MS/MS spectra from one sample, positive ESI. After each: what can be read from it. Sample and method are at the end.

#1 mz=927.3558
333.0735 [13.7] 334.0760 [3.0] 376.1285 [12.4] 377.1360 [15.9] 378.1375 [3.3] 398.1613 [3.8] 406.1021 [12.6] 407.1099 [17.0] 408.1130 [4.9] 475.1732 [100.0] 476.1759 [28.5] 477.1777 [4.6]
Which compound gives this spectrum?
Ion formula C52H56NaO14+; adduct and structure open. Observed at 4.5 min.

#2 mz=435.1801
163.0379 [51.3][C9H7O3+] 187.0381 [100.0][C11H7O3+] 189.0543 [30.1][C11H9O3+] 189.0915 [38.1] 205.0500 [38.2] 277.1240 [18.8] 291.1376 [37.4][C20H19O2+] 293.0818 [18.0] 293.1161 [34.5][C19H17O3+] 303.1015 [26.4][C20H15O3+] 305.1175 [20.3][C20H17O3+] 321.1121 [73.1][C20H17O4+] 322.1147 [18.1] 336.1350 [40.8][C21H20O4+•] 337.1406 [25.2] 361.1791 [20.7][C24H25O3+ (loss of C2H2O3)] 389.1741 [63.6][C25H25O4+ (loss of CH2O2)] 390.1812 [21.4][C25H26O4+•]
Which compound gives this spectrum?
Ion C26H27O6+, likely [M+H]+ of C26H26O6; structure open. Observed at 4.4 min.

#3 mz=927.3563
312.1341 [3.8] 321.0736 [3.2] 333.0728 [13.1][C18H14NaO5+] 376.1280 [12.0] 377.1350 [15.2][C21H22NaO5+] 378.1373 [3.1] 406.1018 [10.7] 407.1095 [17.6] 408.1137 [4.4] 473.0871 [4.4] 475.1728 [100.0] 476.1761 [28.1] 477.1798 [5.3]
Best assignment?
Ion formula C52H56NaO14+; adduct and structure open. Observed at 4.5 min.

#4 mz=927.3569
312.1328 [4.2] 333.0731 [13.2] 376.1276 [11.6] 377.1348 [15.5][C21H22NaO5+] 378.1383 [3.8] 406.1017 [11.4] 407.1096 [17.2] 408.1114 [4.3] 475.1727 [100.0] 476.1759 [29.7] 477.1796 [4.6]
Best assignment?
Ion formula C52H56NaO14+; adduct and structure open. Observed at 4.7 min.

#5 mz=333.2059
79.0539 [14.3][C6H7+] 81.0694 [53.6][C6H9+] 95.0851 [100.0][C7H11+] 105.0693 [14.3][C8H9+] 107.0838 [12.2] 109.1010 [32.2][C8H13+] 123.0795 [39.1] 123.1165 [14.2][C9H15+] 133.0995 [21.2] 151.1109 [14.3][C10H15O+] 165.0907 [13.5][C10H13O2+] 191.0698 [37.8][C11H11O3+] 191.1071 [12.1] 201.0907 [14.5][C13H13O2+] 209.0806 [19.2][C11H13O4+] 219.1012 [36.5][C13H15O3+] 237.1114 [16.0][C13H17O4+ (loss of C7H12)] 333.2059 [20.6][precursor]
What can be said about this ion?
Ion formula C20H29O4+; adduct and structure open. Observed at 5.0 min.

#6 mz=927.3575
163.0381 [3.2] 312.1320 [4.9] 333.0741 [14.5][C20H13O5+] 334.0759 [3.5] 367.1190 [3.8] 376.1283 [13.9] 377.1353 [15.8][C21H22NaO5+] 378.1371 [4.6] 406.1024 [11.5] 407.1098 [18.2] 408.1146 [3.9] 473.0880 [41.3][C17H22NaO14+] 474.0915 [14.7] 475.1733 [100.0] 476.1772 [28.8] 477.1793 [5.1] 515.0986 [11.9] 516.0993 [3.0]
Annotation?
Ion formula C52H56NaO14+; adduct and structure open. Observed at 4.6 min.

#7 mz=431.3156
109.1004 [13.7][C8H13+] 113.0597 [7.6] 121.0995 [14.2] 133.1006 [13.1][C10H13+] 145.1011 [10.6][C11H13+] 147.1154 [16.2][C11H15+] 157.1003 [38.1][C12H13+] 158.1031 [7.5] 159.1171 [16.2][C12H15+] 161.1341 [8.1] 175.1105 [16.8][C12H15O+] 253.1946 [78.4][C19H25+] 254.1989 [18.8] 271.2043 [100.0][C19H27O+] 272.2069 [17.4] 355.2652 [9.3] 413.3036 [20.6] 414.3037 [7.3]
Annotation?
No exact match. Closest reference: diosgenin, CC1CCC2(OC1)OC1CC3C4CC=C5CC(O)CCC5(C)C4CCC3(C)C1C2C ([M+H]+ 415.3207), shifted by +15.9949 (+O). (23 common, 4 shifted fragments) So [M+H]+ of C27H42O4. Likely change: an extra oxygen (hydroxylated or oxidized form). The formula is firmer than the structure. Observed at 5.2 min.

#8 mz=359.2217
79.0540 [42.5][C6H7+] 81.0694 [100.0][C6H9+] 91.0540 [24.6][C7H7+] 93.0691 [57.3][C7H9+] 95.0848 [52.7][C7H11+] 105.0682 [32.2] 107.0843 [48.9][C8H11+] 109.1003 [31.6][C8H13+] 121.1003 [29.3][C9H13+] 131.0850 [29.8][C10H11+] 133.0995 [27.6] 149.0963 [22.4][C10H13O+] 173.0949 [19.5][C12H13O+] 217.0852 [25.9][C13H13O3+] 219.1022 [22.2] 341.2118 [22.7] 357.2036 [32.8] 359.2231 [28.4][precursor]
Annotation?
Ion formula C22H31O4+; adduct and structure open. Observed at 5.3 min.

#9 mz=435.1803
163.0375 [60.5][C9H7O3+] 187.0381 [100.0][C11H7O3+] 189.0914 [36.8][C12H13O2+] 205.0499 [36.1] 277.1228 [19.8] 281.0841 [21.4] 291.1377 [17.8][C20H19O2+] 293.0786 [24.0][C18H13O4+] 293.1173 [20.9][C19H17O3+] 303.1019 [24.2][C20H15O3+] 312.1264 [15.6] 321.1126 [76.0] 322.1165 [16.2] 336.1327 [28.6] 337.1415 [16.4][C21H21O4+ (loss of C5H6O2)] 368.1840 [32.6] 389.1744 [58.6][C25H25O4+ (loss of CH2O2)] 390.1831 [15.0][C25H26O4+•]
Best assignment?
Ion C26H27O6+, likely [M+H]+ of C26H26O6; structure open. Observed at 4.5 min.

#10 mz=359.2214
79.0539 [20.1][C6H7+] 81.0694 [45.4][C6H9+] 93.0702 [34.7][C7H9+] 95.0847 [74.5][C7H11+] 107.0857 [20.3][C8H11+] 109.1003 [33.5][C8H13+] 121.1005 [30.3][C9H13+] 123.1158 [27.4][C9H15+] 131.0840 [31.2] 133.1004 [20.6][C10H13+] 149.0224 [100.0][C8H5O3+] 149.0959 [33.5][C10H13O+] 163.0375 [21.3][C9H7O3+] 167.0336 [23.8][C8H7O4+] 175.0366 [25.5] 177.0545 [44.0][C10H9O3+] 217.0861 [45.0][C13H13O3+] 341.2104 [35.8][C22H29O3+ (loss of H2O)]
Best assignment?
Ion C22H31O4+, likely [M+H]+ of C22H30O4; structure open. Observed at 5.3 min.

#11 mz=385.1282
133.0287 [4.1][C8H5O2+] 151.0387 [3.2] 163.0385 [100.0][C9H7O3+] 163.0747 [3.7] 164.0428 [9.2] 187.0385 [39.0][C11H7O3+] 188.0420 [4.4] 189.0893 [4.5] 205.0491 [18.8][C11H9O4+] 293.1162 [6.3][C19H17O3+ (loss of C2H4O4)] 303.1027 [3.7] 306.0897 [4.7] 321.1122 [16.1][C20H17O4+ (loss of CH2O2 + H2O)] 322.1159 [3.9] 349.1060 [3.1]
Which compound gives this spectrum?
Ion C21H21O7+, likely [M+H]+ of C21H20O7; structure open. Observed at 4.4 min.

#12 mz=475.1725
95.0847 [4.4][C7H11+] 109.1009 [3.7] 213.0884 [4.5][C12H14NaO2+] 321.0732 [18.2] 322.0756 [4.3] 333.0736 [100.0] 334.0775 [16.5] 361.1043 [5.8] 376.1286 [11.7] 377.1008 [8.9][C22H17O6+ (loss of C4H11NaO)] 377.1341 [15.5][C21H22NaO5+ (loss of C5H6O2)] 377.3424 [4.2] 378.1391 [3.6] 389.0998 [3.5] 406.1021 [4.0] 407.1107 [16.4] 408.1136 [6.2] 475.1699 [8.1][precursor]
What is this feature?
Ion C26H28NaO7+, likely [M+Na]+ of C26H28O7; structure open. Observed at 4.4 min.

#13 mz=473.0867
333.0735 [11.4][C20H13O5+] 369.0740 [6.9][C23H13O5+] 387.0863 [8.1][C23H15O6+ (loss of C3H2O3)] 399.0853 [18.6][C24H15O6+ (loss of C2H2O3)] 409.0699 [6.8][C25H13O6+ (loss of CH2O2 + H2O)] 411.0861 [6.8][C25H15O6+ (loss of CH2O3)] 415.0817 [39.4][C24H15O7+ (loss of C2H2O2)] 416.0847 [11.1] 425.0656 [18.4][C25H13O7+ (loss of CH4O2)] 426.0689 [5.5] 427.0811 [100.0][C25H15O7+ (loss of CH2O2)] 428.0846 [29.7] 429.0889 [5.6] 437.0656 [13.1] 445.0917 [6.8][C25H17O8+ (loss of CO)] 455.0763 [54.6][C26H15O8+ (loss of H2O)] 456.0798 [17.4] 473.0867 [64.7][precursor]
Which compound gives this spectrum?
Ion C26H17O9+, likely [M+H]+ of C26H16O9; structure open. Observed at 4.6 min.
Ranked candidates for C26H16O9 [M+H]+: 30% Neoclauxin, Cc1cc(O)c2c3c1C(=O)C1C4=C(C(=O)c5coc(=O)c6c(O)cc(C)c4c56)C3(COC2=O)C1O | 70% something else

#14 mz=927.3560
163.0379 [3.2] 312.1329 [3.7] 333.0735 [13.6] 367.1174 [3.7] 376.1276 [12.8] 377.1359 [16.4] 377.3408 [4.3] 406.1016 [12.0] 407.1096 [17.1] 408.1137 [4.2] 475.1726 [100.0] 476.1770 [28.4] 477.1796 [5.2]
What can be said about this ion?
Ion formula C52H56NaO14+; adduct and structure open. Observed at 4.4 min.

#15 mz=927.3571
163.0378 [4.6][C9H7O3+] 312.1360 [3.9] 333.0731 [11.2][C18H14NaO5+] 349.1075 [3.8] 367.1177 [8.3][C21H19O6+] 376.1281 [11.5] 377.1017 [3.9] 377.1349 [15.6][C21H22NaO5+] 378.1381 [4.7] 406.1018 [9.4] 407.1092 [16.3][C21H20NaO7+] 455.0759 [4.7][C26H15O8+] 473.0872 [94.2] 474.0908 [28.6] 475.0936 [5.5] 475.1729 [100.0] 476.1768 [27.5] 477.1811 [6.0]
Identity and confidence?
Ion formula C52H56NaO14+; adduct and structure open. Observed at 4.6 min.

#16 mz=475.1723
321.0728 [20.5][C17H14NaO5+] 333.0734 [100.0] 334.0755 [18.9] 347.1241 [5.2][C20H20NaO4+] 357.1107 [5.9][C23H17O4+] 361.1077 [4.9] 376.1288 [12.9][C23H20O5+•] 377.1014 [15.2][C22H17O6+ (loss of C4H11NaO)] 377.1329 [16.1] 385.1086 [14.7] 406.1036 [5.8] 407.1102 [19.1] 408.1144 [5.1] 413.1030 [21.2] 414.1042 [7.3] 427.0826 [8.9] 473.0861 [6.8] 475.1720 [7.7][precursor]
Identity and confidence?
Ion C26H28NaO7+, likely [M+Na]+ of C26H28O7; structure open. Observed at 4.5 min.

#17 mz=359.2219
79.0539 [40.7][C6H7+] 81.0693 [100.0][C6H9+] 91.0536 [27.3][C7H7+] 93.0694 [57.5][C7H9+] 95.0857 [48.5][C7H11+] 107.0852 [63.4][C8H11+] 109.1006 [32.8][C8H13+] 121.1012 [21.9][C9H13+] 123.1157 [19.6][C9H15+] 131.0852 [21.5][C10H11+] 133.1006 [28.5][C10H13+] 149.0944 [29.8] 173.0957 [14.3][C12H13O+] 191.1055 [18.9][C12H15O2+] 199.0745 [18.3][C13H11O2+] 217.0857 [32.1][C13H13O3+] 219.1006 [23.9][C13H15O3+] 359.2228 [22.4][precursor]
What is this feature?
Ion formula C22H31O4+; adduct and structure open. Observed at 5.3 min.

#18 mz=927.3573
123.0785 [5.5] 197.0787 [3.8] 312.1327 [5.3] 333.0752 [18.5][C20H13O5+] 337.2766 [7.5] 376.1271 [16.2][C21H21NaO5+•] 377.1361 [19.9] 378.1068 [4.2] 406.1018 [13.9] 407.1101 [25.1] 408.1164 [5.8] 471.0695 [5.1][C26H15O9+] 473.0850 [9.3][C26H17O9+] 473.2422 [4.0][C32H34NaO2+] 474.0877 [4.3] 475.1729 [100.0] 476.1745 [30.2] 477.1795 [4.3]
Best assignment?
Ion formula C52H56NaO14+; adduct and structure open. Observed at 4.7 min.

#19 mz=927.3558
312.1345 [3.1] 333.0724 [13.9][C18H14NaO5+] 376.1284 [13.2] 377.1044 [4.0][C13H22NaO11+] 377.1355 [13.4] 378.1368 [3.1] 406.1024 [11.1] 407.1093 [18.2][C21H20NaO7+] 408.1134 [4.7] 475.1726 [100.0] 476.1769 [26.2] 477.1780 [4.4]
What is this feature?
Ion formula C52H56NaO14+; adduct and structure open. Observed at 4.4 min.

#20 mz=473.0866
321.0728 [5.3] 333.0727 [21.2] 369.0745 [7.4][C23H13O5+] 387.0871 [8.4] 399.0854 [18.5][C24H15O6+ (loss of C2H2O3)] 400.0887 [6.5] 409.0712 [8.8][C25H13O6+ (loss of CH2O2 + H2O)] 411.0855 [6.3][C25H15O6+ (loss of CH2O3)] 415.0813 [42.5][C24H15O7+ (loss of C2H2O2)] 416.0848 [10.8] 425.0646 [17.5][C25H13O7+ (loss of CH4O2)] 427.0806 [100.0][C25H15O7+ (loss of CH2O2)] 428.0841 [30.7] 437.0656 [12.2] 445.0911 [6.7][C25H17O8+ (loss of CO)] 455.0757 [53.7][C26H15O8+ (loss of H2O)] 456.0796 [16.5] 473.0866 [59.9][precursor]
What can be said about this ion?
Ion C26H17O9+, likely [M+H]+ of C26H16O9; structure open. Observed at 4.5 min.
Ranked candidates for C26H16O9 [M+H]+: 30% Neoclauxin, Cc1cc(O)c2c3c1C(=O)C1C4=C(C(=O)c5coc(=O)c6c(O)cc(C)c4c56)C3(COC2=O)C1O | 70% something else

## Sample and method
Organism or sample type: Mycochaetophora gentianae
Instrument: impact HD
Preparation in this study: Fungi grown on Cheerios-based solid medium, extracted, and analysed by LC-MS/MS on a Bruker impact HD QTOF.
Material: fungal culture extract
Medium: Cheerios-based medium
Dataset: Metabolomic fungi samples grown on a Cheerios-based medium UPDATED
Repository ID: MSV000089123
